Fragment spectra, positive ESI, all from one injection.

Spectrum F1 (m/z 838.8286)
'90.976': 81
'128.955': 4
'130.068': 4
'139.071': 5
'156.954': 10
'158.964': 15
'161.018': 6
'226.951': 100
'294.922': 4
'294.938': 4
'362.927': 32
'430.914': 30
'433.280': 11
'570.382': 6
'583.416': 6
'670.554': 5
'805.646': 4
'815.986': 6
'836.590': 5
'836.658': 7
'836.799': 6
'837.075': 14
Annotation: Unassigned. RT = 24.2 min

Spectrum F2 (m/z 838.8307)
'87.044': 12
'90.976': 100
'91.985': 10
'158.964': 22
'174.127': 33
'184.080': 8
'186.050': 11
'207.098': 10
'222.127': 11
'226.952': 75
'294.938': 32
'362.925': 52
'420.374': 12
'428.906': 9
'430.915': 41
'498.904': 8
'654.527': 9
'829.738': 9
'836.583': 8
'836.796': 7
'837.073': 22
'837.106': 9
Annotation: Unknown. RT = 24.2 min

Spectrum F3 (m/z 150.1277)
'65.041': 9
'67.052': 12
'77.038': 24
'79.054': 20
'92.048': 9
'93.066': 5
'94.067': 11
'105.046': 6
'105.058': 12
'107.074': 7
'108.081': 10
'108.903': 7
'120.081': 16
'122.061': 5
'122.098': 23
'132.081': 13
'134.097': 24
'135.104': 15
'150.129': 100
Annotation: The ion is C10H16N+. RT = 24.3 min.
Peak formulas, by exact mass: 77.038 C6H5+ loss of C4H11N; 79.054 C6H7+ loss of C4H9N; 107.074 C7H9N+•; 108.081 C7H10N+ loss of C3H6; 120.081 C8H10N+ loss of C2H6; 134.097 C9H12N+ loss of CH4; 135.104 C9H13N+•; 150.129 precursor

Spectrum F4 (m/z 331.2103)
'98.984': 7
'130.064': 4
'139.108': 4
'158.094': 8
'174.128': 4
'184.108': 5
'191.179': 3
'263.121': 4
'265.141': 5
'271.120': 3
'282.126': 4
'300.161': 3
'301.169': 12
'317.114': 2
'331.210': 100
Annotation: Not annotated. RT = 24.4 min

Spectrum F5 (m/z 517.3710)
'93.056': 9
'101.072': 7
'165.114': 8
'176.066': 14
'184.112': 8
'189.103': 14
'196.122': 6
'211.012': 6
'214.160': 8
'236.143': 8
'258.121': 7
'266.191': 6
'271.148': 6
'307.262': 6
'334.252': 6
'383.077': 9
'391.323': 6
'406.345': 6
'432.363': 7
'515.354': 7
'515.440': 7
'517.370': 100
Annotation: No annotation. RT = 24.7 min

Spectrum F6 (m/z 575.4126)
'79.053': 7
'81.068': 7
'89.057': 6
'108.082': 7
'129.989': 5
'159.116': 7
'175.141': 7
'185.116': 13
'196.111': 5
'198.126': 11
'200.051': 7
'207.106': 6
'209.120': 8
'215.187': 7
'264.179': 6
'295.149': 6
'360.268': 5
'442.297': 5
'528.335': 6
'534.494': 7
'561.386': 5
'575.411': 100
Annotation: No confident match or formula. RT = 24.9 min

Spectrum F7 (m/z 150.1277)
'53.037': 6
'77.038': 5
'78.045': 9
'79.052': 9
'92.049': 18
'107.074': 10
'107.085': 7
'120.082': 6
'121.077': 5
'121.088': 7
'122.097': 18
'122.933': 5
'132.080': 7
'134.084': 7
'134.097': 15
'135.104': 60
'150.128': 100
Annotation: The ion is C10H16N+. RT = 25.2 min.
Peak formulas, by exact mass: 77.038 C6H5+ loss of C4H11N; 92.049 C6H6N+ loss of C4H10; 107.074 C7H9N+•; 107.085 C8H11+ loss of C2H5N; 120.082 C8H10N+ loss of C2H6; 122.097 C8H12N+ loss of C2H4; 134.097 C9H12N+ loss of CH4; 135.104 C9H13N+•; 150.128 precursor

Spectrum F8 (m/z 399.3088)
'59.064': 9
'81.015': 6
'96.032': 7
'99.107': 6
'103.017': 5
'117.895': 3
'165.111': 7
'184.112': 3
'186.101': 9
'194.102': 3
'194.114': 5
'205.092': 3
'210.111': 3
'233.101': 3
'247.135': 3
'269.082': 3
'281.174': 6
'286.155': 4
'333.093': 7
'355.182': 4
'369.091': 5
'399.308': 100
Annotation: Unknown. RT = 25.4 min

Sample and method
Organism or sample type: Pseudomonas aeruginosa
Mass spectrometer: timsTOF Pro
Extract: methanol
Strain: isolate F2165
Time: grown to OD600 about 2
Material: bacterial cell pellet
Method: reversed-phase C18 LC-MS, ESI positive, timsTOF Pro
Medium: LB medium
Title: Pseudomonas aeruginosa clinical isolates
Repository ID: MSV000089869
